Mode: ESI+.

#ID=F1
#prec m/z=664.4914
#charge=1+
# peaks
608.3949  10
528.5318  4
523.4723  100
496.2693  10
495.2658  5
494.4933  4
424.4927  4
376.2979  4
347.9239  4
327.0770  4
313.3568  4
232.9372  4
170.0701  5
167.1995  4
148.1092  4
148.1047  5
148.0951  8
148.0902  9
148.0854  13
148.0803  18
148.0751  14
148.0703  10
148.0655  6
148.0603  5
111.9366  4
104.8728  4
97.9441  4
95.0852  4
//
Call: Peaks explained: 523.4723 C33H63O4+, 494.4933 C32H64NO2+, 95.0852 C7H11+. Lipid: PE 30:0 (C35H70NO8P, [M+H]+). Elutes at 15.3 min.

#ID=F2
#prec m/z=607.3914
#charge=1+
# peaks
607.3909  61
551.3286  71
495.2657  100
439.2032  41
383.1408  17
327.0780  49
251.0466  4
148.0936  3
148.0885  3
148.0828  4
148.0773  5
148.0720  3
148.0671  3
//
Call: Peaks explained: 551.3286 C34H48O4P+, 495.2657 C30H40O4P+, 327.0780 C18H16O4P+. Ion C38H56O4P+, likely [M+H]+ of C38H55O4P; structure open. (p = 0.95). Elutes at 16.8 min.
Possible structures for C38H55O4P [M+H]+ (probability): CC(C)(C)c1ccc(OP(=O)(Oc2ccc(C(C)(C)C)cc2C(C)(C)C)Oc2ccc(C(C)(C)C)cc2C(C)(C)C)cc1 (in silico): 0.15; (2-tert-butylphenyl) bis(2,4-ditert-butylphenyl) phosphate, CC(C)(C)c1ccc(OP(=O)(Oc2ccccc2C(C)(C)C)Oc2ccc(C(C)(C)C)cc2C(C)(C)C)c(C(C)(C)C)c1: 0.14; other: 0.71

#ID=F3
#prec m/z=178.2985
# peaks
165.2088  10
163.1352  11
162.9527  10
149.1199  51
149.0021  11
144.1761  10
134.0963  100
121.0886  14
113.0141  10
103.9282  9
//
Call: No confident match or formula. Elutes at 17.6 min.

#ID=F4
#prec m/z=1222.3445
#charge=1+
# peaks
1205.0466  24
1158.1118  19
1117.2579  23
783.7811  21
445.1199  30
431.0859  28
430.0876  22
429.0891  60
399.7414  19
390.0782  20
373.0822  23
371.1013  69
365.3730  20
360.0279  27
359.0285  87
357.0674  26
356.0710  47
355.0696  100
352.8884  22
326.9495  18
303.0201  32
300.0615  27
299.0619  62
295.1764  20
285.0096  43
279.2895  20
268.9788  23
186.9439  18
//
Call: No confident match or formula. Elutes at 16.5 min.

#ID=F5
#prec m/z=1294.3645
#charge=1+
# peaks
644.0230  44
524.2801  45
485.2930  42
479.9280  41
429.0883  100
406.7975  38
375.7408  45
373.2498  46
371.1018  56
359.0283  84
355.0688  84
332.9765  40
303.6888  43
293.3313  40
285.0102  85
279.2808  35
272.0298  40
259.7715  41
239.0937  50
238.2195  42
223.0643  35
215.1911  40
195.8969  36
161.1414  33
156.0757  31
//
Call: Unassigned. Elutes at 17.2 min.

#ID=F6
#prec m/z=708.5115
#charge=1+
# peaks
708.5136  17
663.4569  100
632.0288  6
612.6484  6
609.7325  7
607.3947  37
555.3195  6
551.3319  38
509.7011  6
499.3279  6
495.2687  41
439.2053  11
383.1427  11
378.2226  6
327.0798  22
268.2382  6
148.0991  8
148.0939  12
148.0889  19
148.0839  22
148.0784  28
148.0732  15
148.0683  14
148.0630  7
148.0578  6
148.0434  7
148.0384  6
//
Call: No confident match or formula. Elutes at 17.4 min.

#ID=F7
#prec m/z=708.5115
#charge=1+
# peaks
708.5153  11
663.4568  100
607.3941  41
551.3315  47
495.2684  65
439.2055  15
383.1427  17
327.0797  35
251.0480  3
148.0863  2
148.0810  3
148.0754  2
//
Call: No confident match or formula. Elutes at 16.9 min.

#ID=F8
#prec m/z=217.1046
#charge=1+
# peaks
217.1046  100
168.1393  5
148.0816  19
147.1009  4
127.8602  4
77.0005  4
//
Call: No annotation. Elutes at 17.5 min.

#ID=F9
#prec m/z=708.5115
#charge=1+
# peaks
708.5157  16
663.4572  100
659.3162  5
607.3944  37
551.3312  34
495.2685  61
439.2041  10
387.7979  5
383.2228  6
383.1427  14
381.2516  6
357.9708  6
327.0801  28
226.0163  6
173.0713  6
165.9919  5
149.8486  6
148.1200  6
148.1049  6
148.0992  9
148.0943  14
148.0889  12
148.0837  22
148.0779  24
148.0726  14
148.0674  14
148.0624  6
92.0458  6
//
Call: No annotation. Elutes at 17.2 min.

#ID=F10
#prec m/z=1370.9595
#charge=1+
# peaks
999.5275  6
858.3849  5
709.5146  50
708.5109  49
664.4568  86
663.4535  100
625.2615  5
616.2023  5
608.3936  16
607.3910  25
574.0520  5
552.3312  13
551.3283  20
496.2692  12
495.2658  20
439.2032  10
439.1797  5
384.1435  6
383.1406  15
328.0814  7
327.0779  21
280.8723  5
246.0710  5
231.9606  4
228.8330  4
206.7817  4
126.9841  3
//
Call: No confident match or formula. Elutes at 16.8 min.

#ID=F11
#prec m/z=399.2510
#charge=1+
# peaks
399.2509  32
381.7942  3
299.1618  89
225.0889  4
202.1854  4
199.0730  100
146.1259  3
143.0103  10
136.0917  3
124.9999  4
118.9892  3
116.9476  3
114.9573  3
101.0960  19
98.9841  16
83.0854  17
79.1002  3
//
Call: Assigned ions: 299.1618 C12H28O6P+, 199.0730 C6H16O5P+, 101.0960 C6H13O+, 83.0854 C6H11+. C18H39O7P, seen as [M+H]+. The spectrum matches Tri(butoxyethyl)phosphate, C(C)CCOCCOP(=O)(OCCOCCCC)OCCOCCCC (MSI level 2). Class: Organic phosphoric acids and derivatives. Elutes at 14.9 min.

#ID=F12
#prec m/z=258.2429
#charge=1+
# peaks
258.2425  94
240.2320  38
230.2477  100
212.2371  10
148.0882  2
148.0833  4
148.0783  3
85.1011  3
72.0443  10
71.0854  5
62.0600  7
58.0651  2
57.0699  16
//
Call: Fragments: 240.2320 C15H30NO+, 230.2477 C14H32NO+, 72.0443 C3H6NO+, 57.0699 C4H9+. Ion C15H32NO2+, likely [M+H]+ of C15H31NO2; structure open. (p = 0.92). Elutes at 14.9 min.
Possible structures for C15H31NO2 [M+H]+ (probability): CCCCCCCCCCCCN(C=O)CCO (in silico): 0.20; other: 0.80

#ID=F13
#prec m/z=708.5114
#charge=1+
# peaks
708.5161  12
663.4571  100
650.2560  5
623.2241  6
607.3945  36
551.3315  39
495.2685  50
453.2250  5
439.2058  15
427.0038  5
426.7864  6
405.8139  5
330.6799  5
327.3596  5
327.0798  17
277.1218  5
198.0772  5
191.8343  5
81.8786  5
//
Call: No confident match or formula. Elutes at 17.4 min.

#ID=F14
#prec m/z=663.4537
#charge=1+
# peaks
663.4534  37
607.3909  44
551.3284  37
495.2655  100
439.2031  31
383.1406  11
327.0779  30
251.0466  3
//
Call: Losses: C4H8 (butene) to 607.3909. [M+H]+, C42H63O4P, CC(C)(C)c1ccc(OP(=O)(Oc2ccc(C(C)(C)C)cc2C(C)(C)C)Oc2ccc(C(C)(C)C)cc2C(C)(C)C)c(C(C)(C)C)c1, Tris(2,4-di-tert-butylphenyl)phosphate [level 2] May be an in-source fragment of F10. Elutes at 16.8 min.

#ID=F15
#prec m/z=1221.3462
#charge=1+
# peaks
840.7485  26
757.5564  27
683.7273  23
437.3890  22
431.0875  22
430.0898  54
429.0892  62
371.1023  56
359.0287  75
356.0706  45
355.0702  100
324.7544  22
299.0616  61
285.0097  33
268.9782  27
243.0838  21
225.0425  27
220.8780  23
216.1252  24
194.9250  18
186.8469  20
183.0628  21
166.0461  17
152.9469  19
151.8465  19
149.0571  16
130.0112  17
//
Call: Unknown. Elutes at 16.4 min.

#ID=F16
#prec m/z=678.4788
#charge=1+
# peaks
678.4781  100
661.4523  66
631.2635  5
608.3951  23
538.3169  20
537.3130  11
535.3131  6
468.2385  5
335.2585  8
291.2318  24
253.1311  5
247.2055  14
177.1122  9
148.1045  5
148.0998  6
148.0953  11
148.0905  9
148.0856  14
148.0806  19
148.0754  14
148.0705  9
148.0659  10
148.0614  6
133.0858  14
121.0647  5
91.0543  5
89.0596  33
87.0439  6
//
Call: Assigned ions: 661.4523 C35H65O11+, 89.0596 C4H9O2+. Composition C35H68NO11+; not identified further. Class: Phenol ethers. (p = 0.95). Elutes at 15.2 min.

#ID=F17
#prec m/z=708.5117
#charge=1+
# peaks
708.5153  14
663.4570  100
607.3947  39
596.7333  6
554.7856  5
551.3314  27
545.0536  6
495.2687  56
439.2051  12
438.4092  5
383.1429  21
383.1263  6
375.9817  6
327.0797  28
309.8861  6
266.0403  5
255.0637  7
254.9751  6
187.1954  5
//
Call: Unassigned. Elutes at 17.2 min.

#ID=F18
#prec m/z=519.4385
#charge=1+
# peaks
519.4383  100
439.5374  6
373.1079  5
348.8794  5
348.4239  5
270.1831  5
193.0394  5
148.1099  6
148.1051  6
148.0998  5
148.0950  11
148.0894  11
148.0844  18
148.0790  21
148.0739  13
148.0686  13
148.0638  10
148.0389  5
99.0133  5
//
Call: No confident match or formula. Elutes at 16.4 min.

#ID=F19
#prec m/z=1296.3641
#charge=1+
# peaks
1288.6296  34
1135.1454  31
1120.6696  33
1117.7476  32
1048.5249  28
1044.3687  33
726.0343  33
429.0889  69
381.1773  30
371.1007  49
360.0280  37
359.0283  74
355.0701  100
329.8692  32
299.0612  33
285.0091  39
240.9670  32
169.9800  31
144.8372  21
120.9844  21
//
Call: Not annotated. Elutes at 17.5 min.

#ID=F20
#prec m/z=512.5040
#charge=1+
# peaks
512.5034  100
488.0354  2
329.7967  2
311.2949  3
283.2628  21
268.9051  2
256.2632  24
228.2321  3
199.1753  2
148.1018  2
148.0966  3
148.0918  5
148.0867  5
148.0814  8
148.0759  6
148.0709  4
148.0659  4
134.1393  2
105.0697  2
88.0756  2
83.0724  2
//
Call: Fragment formulas: 311.2949 C20H39O2+, 283.2628 C18H35O2+, 256.2632 C16H34NO+, 228.2321 C14H30NO+. Composition C32H66NO3+; not identified further. (p = 0.93). Elutes at 15.0 min.

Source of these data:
Source: Escherichia coli
Acquired on: Orbitrap Fusion Lumos
Preparation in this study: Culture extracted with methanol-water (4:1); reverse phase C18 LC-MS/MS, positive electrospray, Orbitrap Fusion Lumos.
Run details: extract: methanol-water (4:1); material: bacterial culture; genotype: expressing Bifidobacterium bile salt hydrolase; bile acid set: unconjugated (CD); treatment: cholic acid and deoxycholic acid; strain: BL21(DE3); method: C18 reverse phase, positive ESI, Orbitrap Fusion Lumos
Project: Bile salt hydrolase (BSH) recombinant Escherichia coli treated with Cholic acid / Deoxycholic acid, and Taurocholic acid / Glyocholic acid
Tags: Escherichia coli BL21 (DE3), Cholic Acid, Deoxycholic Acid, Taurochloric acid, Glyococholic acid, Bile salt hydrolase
